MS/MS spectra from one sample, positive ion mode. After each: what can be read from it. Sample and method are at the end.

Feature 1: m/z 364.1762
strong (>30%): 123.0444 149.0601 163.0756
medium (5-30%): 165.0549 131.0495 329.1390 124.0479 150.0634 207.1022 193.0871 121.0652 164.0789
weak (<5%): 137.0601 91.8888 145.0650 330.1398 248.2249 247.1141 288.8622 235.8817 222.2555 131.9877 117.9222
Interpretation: C19H26NO6+; most likely C19H22O6 as [M+NH4]+. No structure assigned. Likely class: Diarylheptanoids. (p = 0.99). RT 182 s.
Structure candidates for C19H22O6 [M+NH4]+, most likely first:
  Hirsutanonol, O=C(CCc1ccc(O)c(O)c1)CC(O)CCc1ccc(O)c(O)c1 42%
  1,7-bis(3,4-dihydroxyphenyl)-6-hydroxyheptan-3-one, O=C(CCc1ccc(O)c(O)c1)CCC(O)Cc1ccc(O)c(O)c1 28%
  not listed 30%
Peak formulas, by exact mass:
  329.1390 C19H21O5+
  207.1022 C12H15O3+
  193.0871 C11H13O3+
  165.0549 C9H9O3+
  163.0756 C10H11O2+
  149.0601 C9H9O2+
  145.0650 C10H9O+
  137.0601 C8H9O2+
  131.0495 C9H7O+
  123.0444 C7H7O2+
  121.0652 C8H9O+

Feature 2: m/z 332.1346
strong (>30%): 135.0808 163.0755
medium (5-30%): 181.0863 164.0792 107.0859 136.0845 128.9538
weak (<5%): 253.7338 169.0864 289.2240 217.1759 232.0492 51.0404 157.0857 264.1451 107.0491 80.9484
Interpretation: The ion is C14H22NO8+. (p = 0.94). RT 188 s.
Peak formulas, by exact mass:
  181.0863 C10H13O3+
  163.0755 C10H11O2+
  135.0808 C9H11O+
  107.0859 C8H11+

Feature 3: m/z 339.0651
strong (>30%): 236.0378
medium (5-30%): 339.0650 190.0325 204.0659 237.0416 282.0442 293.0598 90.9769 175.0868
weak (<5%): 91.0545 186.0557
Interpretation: C14H15N2O6S+; most likely C14H14N2O6S as [M+H]+. No structure assigned. Likely class: Carboxylic acids and derivatives. (p = 0.95). RT 189 s.
Peak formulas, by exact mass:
  339.0650 C14H15N2O6S+ precursor
  293.0598 C13H13N2O4S+
  282.0442 C12H12NO5S+
  236.0378 C11H10NO3S+
  204.0659 C11H10NO3+
  190.0325 C10H8NOS+
  175.0868 C10H11N2O+
  91.0545 C7H7+

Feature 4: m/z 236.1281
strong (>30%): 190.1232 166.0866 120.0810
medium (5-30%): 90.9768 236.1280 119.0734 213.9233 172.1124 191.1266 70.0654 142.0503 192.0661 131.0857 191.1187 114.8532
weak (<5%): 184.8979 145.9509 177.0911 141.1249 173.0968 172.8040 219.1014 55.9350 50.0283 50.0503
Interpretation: C13H18NO3+; most likely C13H17NO3 as [M+H]+. No structure assigned. Likely class: Carboxylic acids and derivatives. (p = 0.95). RT 60 s.
Structure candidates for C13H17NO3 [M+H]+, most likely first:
  2-(2-methylpropanoylamino)-3-phenylpropanoic acid, CC(C)C(=O)NC(Cc1ccccc1)C(=O)O 8%
  CC(=O)C(C)NC(Cc1ccccc1)C(=O)O (in silico) 6%
  Phe-C4:0, CCCC(=O)NC(Cc1ccccc1)C(=O)O 5%
  not listed 81%
Peak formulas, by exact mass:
  236.1280 C13H18NO3+ precursor
  219.1014 C13H15O3+
  192.0661 C10H10NO3+
  190.1232 C12H16NO+
  177.0911 C11H13O2+
  173.0968 C12H13O+
  172.1124 C12H14N+
  166.0866 C9H12NO2+
  142.0503 C6H8NO3+
  131.0857 C10H11+
  120.0810 C8H10N+
  119.0734 C8H9N+•
  70.0654 C4H8N+

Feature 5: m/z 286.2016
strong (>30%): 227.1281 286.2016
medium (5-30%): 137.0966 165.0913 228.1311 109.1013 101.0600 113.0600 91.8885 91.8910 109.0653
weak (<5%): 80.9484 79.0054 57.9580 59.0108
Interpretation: The ion is C15H28NO4+. (p = 0.99). RT 163 s.
Peak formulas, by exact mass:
  286.2016 C15H28NO4+ precursor
  227.1281 C12H19O4+
  137.0966 C9H13O+
  113.0600 C6H9O2+
  109.1013 C8H13+
  109.0653 C7H9O+
  101.0600 C5H9O2+

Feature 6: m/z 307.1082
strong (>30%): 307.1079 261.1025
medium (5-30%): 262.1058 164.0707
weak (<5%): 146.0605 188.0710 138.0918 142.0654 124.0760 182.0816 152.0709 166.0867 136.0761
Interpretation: C18H15N2O3+; most likely C18H14N2O3 as [M+H]+. No structure assigned. (p = 0.85). RT 173 s.
Peak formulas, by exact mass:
  307.1079 C18H15N2O3+ precursor
  261.1025 C17H13N2O+
  188.0710 C11H10NO2+
  164.0707 C9H10NO2+
  152.0709 C8H10NO2+
  146.0605 C9H8NO+
  142.0654 C10H8N+

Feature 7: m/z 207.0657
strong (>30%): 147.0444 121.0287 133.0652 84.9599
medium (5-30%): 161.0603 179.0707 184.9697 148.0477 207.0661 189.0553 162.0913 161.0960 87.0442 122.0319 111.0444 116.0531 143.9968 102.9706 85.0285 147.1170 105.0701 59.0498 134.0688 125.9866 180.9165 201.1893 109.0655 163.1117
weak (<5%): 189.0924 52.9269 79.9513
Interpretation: The ion is C11H11O4+. (p = 0.95). RT 128 s.
Peak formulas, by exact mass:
  207.0661 C11H11O4+ precursor
  189.0553 C11H9O3+
  179.0707 C10H11O3+
  161.0603 C10H9O2+
  147.0444 C9H7O2+
  133.0652 C9H9O+
  121.0287 C7H5O2+
  111.0444 C6H7O2+
  109.0655 C7H9O+
  105.0701 C8H9+
  87.0442 C4H7O2+
  85.0285 C4H5O2+
  59.0498 C3H7O+

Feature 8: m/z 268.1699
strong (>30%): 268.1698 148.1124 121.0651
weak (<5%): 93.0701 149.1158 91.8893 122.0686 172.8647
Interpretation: The ion is C18H22NO+. (p = 0.99). RT 167 s.
Peak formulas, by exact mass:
  268.1698 C18H22NO+ precursor
  148.1124 C10H14N+
  121.0651 C8H9O+
  93.0701 C7H9+

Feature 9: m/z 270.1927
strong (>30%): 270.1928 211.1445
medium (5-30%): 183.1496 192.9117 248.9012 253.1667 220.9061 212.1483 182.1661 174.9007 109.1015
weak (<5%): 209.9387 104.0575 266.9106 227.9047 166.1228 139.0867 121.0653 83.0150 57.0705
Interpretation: C12H24N5O2+; most likely C12H23N5O2 as [M+H]+. No structure assigned. Likely class: Carboxylic acids and derivatives. (p = 0.91). RT 42 s.
Structure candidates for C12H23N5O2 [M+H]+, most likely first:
  cyclo(L-Leu-Arg), CC(C)CC1NC(=O)C(CCCNC(=N)N)NC1=O 36%
  CCC(C)C1NC(=O)C(CCCNC(=N)N)NC1=O (in silico) 8%
  not listed 56%
Peak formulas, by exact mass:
  270.1928 C12H24N5O2+ precursor
  253.1667 C12H21N4O2+
  211.1445 C11H19N2O2+
  183.1496 C10H19N2O+
  182.1661 C10H20N3+
  166.1228 C10H16NO+
  139.0867 C7H11N2O+
  121.0653 C8H9O+
  109.1015 C8H13+
  57.0705 C4H9+

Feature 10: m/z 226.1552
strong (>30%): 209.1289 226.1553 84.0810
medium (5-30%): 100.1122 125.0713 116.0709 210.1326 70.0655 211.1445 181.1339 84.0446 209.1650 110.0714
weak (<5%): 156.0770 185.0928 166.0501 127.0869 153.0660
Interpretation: C11H20N3O2+; most likely C11H19N3O2 as [M+H]+. No structure assigned. (p = 0.76). RT 21 s.
Structure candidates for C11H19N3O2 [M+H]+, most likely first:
  NCCCCC1NC(=O)C2CCCN2C1=O 33%
  not listed 67%
Peak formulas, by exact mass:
  226.1553 C11H20N3O2+ precursor
  209.1289 C11H17N2O2+
  181.1339 C10H17N2O+
  156.0770 C6H10N3O2+
  125.0713 C6H9N2O+
  116.0709 C5H10NO2+
  110.0714 C5H8N3+
  100.1122 C6H14N+
  84.0810 C5H10N+
  84.0446 C4H6NO+
  70.0655 C4H8N+

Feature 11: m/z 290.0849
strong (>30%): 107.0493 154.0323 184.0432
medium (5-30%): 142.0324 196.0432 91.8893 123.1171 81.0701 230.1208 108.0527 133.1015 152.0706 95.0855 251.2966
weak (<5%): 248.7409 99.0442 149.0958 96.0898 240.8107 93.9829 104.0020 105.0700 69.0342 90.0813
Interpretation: C15H16NO3S+; most likely C15H15NO3S as [M+H]+. No structure assigned. (p = 0.96). RT 191 s.
Peak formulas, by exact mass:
  196.0432 C9H10NO2S+
  184.0432 C8H10NO2S+
  154.0323 C7H8NOS+
  152.0706 C8H10NO2+
  149.0958 C10H13O+
  142.0324 C6H8NOS+
  133.1015 C10H13+
  107.0493 C7H7O+
  99.0442 C5H7O2+
  95.0855 C7H11+
  81.0701 C6H9+

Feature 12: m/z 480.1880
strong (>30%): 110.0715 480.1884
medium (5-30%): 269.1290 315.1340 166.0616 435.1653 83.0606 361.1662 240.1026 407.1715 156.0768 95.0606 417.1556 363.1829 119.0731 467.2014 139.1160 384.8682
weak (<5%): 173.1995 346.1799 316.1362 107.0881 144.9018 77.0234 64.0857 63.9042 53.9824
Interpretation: C24H26N5O6+; most likely C24H25N5O6 as [M+H]+. No structure assigned. Likely class: Carboxylic acids and derivatives. (p = 0.91). RT 39 s.
Structure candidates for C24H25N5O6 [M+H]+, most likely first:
  NC1Cc2ccc(O)c(c2)Oc2ccc(cc2)CC(C(=O)O)NC(=O)C(Cc2cnc[nH]2)NC1=O (in silico) 12%
  not listed 88%
Peak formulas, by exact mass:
  480.1884 C24H26N5O6+ precursor
  417.1556 C23H21N4O4+
  407.1715 C22H23N4O4+
  363.1829 C21H23N4O2+
  315.1340 C17H19N2O4+
  269.1290 C16H17N2O2+
  240.1026 C15H14NO2+
  166.0616 C7H8N3O2+
  156.0768 C6H10N3O2+
  110.0715 C5H8N3+
  95.0606 C5H7N2+
  83.0606 C4H7N2+
  77.0234 C2H5O3+

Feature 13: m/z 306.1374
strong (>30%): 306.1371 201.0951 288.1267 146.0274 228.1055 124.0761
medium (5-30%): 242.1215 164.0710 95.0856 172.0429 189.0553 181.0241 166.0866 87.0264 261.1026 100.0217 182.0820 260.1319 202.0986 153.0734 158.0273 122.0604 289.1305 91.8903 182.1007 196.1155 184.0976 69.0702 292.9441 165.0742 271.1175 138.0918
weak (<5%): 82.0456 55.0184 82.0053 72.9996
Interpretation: C13H24NO5S+; most likely C13H23NO5S as [M+H]+. No structure assigned. Likely class: Carboxylic acids and derivatives. (p = 0.94). RT 176 s.
Peak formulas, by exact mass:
  306.1371 C13H24NO5S+ precursor
  288.1267 C13H22NO4S+
  260.1319 C12H22NO3S+
  242.1215 C12H20NO2S+
  228.1055 C11H18NO2S+
  201.0951 C10H17O2S+
  196.1155 C11H18NS+
  184.0976 C9H14NO3+
  182.1007 C10H16NS+
  182.0820 C9H12NO3+
  172.0429 C7H10NO2S+
  166.0866 C9H12NO2+
  164.0710 C9H10NO2+
  158.0273 C6H8NO2S+
  153.0734 C9H13S+
  146.0274 C5H8NO2S+
  138.0918 C8H12NO+
  124.0761 C7H10NO+
  122.0604 C7H8NO+
  100.0217 C4H6NS+
  95.0856 C7H11+
  87.0264 C4H7S+
  69.0702 C5H9+
  55.0184 C3H3O+

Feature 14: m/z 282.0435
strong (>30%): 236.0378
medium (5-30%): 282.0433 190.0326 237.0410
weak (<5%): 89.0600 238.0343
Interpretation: Level 4: C12H11NO5S | [M+H]+. RT 189 s.
Peak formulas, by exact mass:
  282.0433 C12H12NO5S+ precursor
  236.0378 C11H10NO3S+
  190.0326 C10H8NOS+

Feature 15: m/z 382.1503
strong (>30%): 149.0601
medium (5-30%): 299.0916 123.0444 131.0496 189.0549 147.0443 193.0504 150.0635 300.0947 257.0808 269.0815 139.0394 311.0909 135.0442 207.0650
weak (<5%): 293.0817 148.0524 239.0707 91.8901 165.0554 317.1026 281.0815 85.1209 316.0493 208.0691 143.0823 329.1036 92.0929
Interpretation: C18H24NO8+; most likely C18H20O8 as [M+NH4]+. No structure assigned. (p = 0.97). RT 155 s.
Peak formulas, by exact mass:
  299.0916 C17H15O5+
  293.0817 C18H13O4+
  269.0815 C16H13O4+
  257.0808 C15H13O4+
  239.0707 C15H11O3+
  207.0650 C11H11O4+
  193.0504 C10H9O4+
  189.0549 C11H9O3+
  165.0554 C9H9O3+
  149.0601 C9H9O2+
  147.0443 C9H7O2+
  139.0394 C7H7O3+
  135.0442 C8H7O2+
  131.0496 C9H7O+
  123.0444 C7H7O2+

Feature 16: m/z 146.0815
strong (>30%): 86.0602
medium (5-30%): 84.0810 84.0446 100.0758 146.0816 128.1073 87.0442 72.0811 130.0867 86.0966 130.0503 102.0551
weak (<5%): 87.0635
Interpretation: C6H11NO3, [M+H]+: 4-acetamidobutanoate or an isomer (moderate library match). CC(=O)NCCCC(=O)O. Compound class: Organic acids and derivatives / Carboxylic acids and derivatives. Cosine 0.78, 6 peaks. RT 23 s.
Peak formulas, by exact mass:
  146.0816 C6H12NO3+ precursor
  87.0442 C4H7O2+
  86.0602 C4H8NO+
  84.0810 C5H10N+

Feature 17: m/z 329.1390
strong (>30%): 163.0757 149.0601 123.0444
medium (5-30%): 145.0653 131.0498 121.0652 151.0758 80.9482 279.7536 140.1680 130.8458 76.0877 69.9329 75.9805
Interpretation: The ion is C19H21O5+. (p = 1.00). RT 182 s.
Structure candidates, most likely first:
  1,7-bis(3,4-dihydroxyphenyl)-6-hydroxyheptan-3-one, O=C(CCc1ccc(O)c(O)c1)CCC(O)Cc1ccc(O)c(O)c1 as [M+H-H2O]+ 29%
  Hirsutanonol, O=C(CCc1ccc(O)c(O)c1)CC(O)CCc1ccc(O)c(O)c1 as [M+H-H2O]+ 10%
  hirsutanone, O=C(C=CCCc1ccc(O)c(O)c1)CCc1ccc(O)c(O)c1 as [M+H]+ 5%
  not listed 56%
Peak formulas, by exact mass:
  163.0757 C10H11O2+
  151.0758 C9H11O2+
  149.0601 C9H9O2+
  145.0653 C10H9O+
  131.0498 C9H7O+
  123.0444 C7H7O2+
  121.0652 C8H9O+

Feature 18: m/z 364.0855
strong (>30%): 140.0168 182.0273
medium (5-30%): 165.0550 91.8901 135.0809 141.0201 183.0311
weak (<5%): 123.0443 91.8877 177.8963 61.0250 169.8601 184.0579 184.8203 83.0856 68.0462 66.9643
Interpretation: C17H18NO6S+; most likely C17H17NO6S as [M+H]+. No structure assigned. (p = 0.92). RT 164 s.
Peak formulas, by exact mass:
  182.0273 C8H8NO2S+
  165.0550 C9H9O3+
  140.0168 C6H6NOS+
  135.0809 C9H11O+
  123.0443 C7H7O2+

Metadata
Source: Homo sapiens
MS platform: Q Exactive
Preparation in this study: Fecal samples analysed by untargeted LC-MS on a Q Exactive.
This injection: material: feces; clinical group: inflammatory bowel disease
Study: IBD Stool Samples Metabolomics
Repository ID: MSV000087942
